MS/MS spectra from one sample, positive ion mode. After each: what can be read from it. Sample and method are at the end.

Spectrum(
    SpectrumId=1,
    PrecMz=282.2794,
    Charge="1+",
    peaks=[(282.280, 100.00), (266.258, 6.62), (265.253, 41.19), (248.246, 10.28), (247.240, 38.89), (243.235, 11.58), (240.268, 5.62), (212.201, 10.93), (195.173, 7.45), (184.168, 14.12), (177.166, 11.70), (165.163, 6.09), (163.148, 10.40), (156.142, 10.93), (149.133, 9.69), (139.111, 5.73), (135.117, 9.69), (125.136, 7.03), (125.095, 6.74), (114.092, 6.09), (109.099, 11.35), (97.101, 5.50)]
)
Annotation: Ion C18H36NO+, likely [M+H]+ of C18H35NO; structure open. RT 476 s.
Annotated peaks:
  97.101: C7H13+
  114.092: C6H12NO+
  135.117: C10H15+
  139.111: C9H15O+
  149.133: C11H17+
  165.163: C12H21+
  195.173: C13H23O+ (C5H13N lost)
  212.201: C13H26NO+ (C5H10 lost)
  240.268: C16H34N+ (C2H2O lost)
  247.240: C18H31+ (H2O + NH3 lost)
  265.253: C18H33O+ (NH3 lost)
  282.280: C18H36NO+ (precursor)

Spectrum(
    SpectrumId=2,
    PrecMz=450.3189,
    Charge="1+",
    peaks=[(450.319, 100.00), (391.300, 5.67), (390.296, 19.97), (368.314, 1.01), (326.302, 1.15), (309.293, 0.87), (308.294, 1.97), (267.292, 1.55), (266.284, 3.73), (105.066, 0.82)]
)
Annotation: Ion C24H45NNaO5+, likely [M+Na]+ of C24H45NO5; structure open. Likely class: Carboxylic acids and derivatives. RT 525 s.
Annotated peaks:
  266.284: C18H36N+
  390.296: C22H41NNaO3+ (C2H4O2 lost)
  450.319: C24H45NNaO5+ (precursor)
Structure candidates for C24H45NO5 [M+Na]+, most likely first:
  48% [(2S,3R)-2-acetamido-3-acetyloxyoctadecyl] acetate, CCCCCCCCCCCCCCCC(OC(C)=O)C(COC(C)=O)NC(C)=O
  17% CC(=O)NC(CCC(C)CCCC(C)CCCC(C)C)(COC(C)=O)COC(C)=O
  35% other

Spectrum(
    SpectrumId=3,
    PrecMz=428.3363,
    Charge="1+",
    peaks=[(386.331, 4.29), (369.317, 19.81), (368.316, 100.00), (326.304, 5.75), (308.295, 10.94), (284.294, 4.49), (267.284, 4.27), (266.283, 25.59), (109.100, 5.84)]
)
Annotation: Ion C24H46NO5+, likely [M+H]+ of C24H45NO5; structure open. Likely class: Carboxylic acids and derivatives. RT 525 s.
Annotated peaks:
  109.100: C8H13+
  266.283: C18H36N+
  284.294: C18H38NO+
  308.295: C20H38NO+
  326.304: C20H40NO2+
  368.316: C22H42NO3+ (C2H4O2 lost)
Structure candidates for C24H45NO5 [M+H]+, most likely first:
  41% [(2S,3R)-2-acetamido-3-acetyloxyoctadecyl] acetate, CCCCCCCCCCCCCCCC(OC(C)=O)C(COC(C)=O)NC(C)=O
  8% [2-acetamido-2-(acetyloxymethyl)heptadecyl] acetate, CCCCCCCCCCCCCCCC(COC(C)=O)(COC(C)=O)NC(C)=O
  6% CC(=O)NC(CCC(C)CCCC(C)CCCC(C)C)(COC(C)=O)COC(C)=O
  45% other

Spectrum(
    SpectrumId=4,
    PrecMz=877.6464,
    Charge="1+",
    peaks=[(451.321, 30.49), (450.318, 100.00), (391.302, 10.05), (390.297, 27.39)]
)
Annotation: Composition C48H90N2NaO10+; not identified further. Likely class: Carboxylic acids and derivatives. RT 525 s.
Annotated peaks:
  390.297: C22H41NNaO3+

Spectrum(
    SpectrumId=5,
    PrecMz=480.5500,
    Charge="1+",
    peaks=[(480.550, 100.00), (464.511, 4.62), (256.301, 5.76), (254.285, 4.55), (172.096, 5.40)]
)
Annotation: Composition C33H70N+; not identified further. RT 660 s.
Annotated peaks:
  254.285: C17H36N+
  256.301: C17H38N+
  480.550: C33H70N+ (precursor)
Structure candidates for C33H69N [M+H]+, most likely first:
  32% N-hexadecyl-N-methylhexadecan-1-amine, CCCCCCCCCCCCCCCCN(C)CCCCCCCCCCCCCCCC
  3% CCC(CCCC(C)CCCC(C)C)CCN(C)CCC(CC)CCCC(C)CCCC(C)C
  65% other

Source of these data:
Organism or sample type: Cyanobacteria
Mass spectrometer: maXis
Study design: A library of fractions from cyanobacterial collections was profiled by LC-MS/MS for natural product discovery on plates 32, 33 and 34. Runs are fractions of different collections plus solvent blanks; no experimental groups are compared.
Project: Cyanobacteria Plate 32 33 34
MassIVE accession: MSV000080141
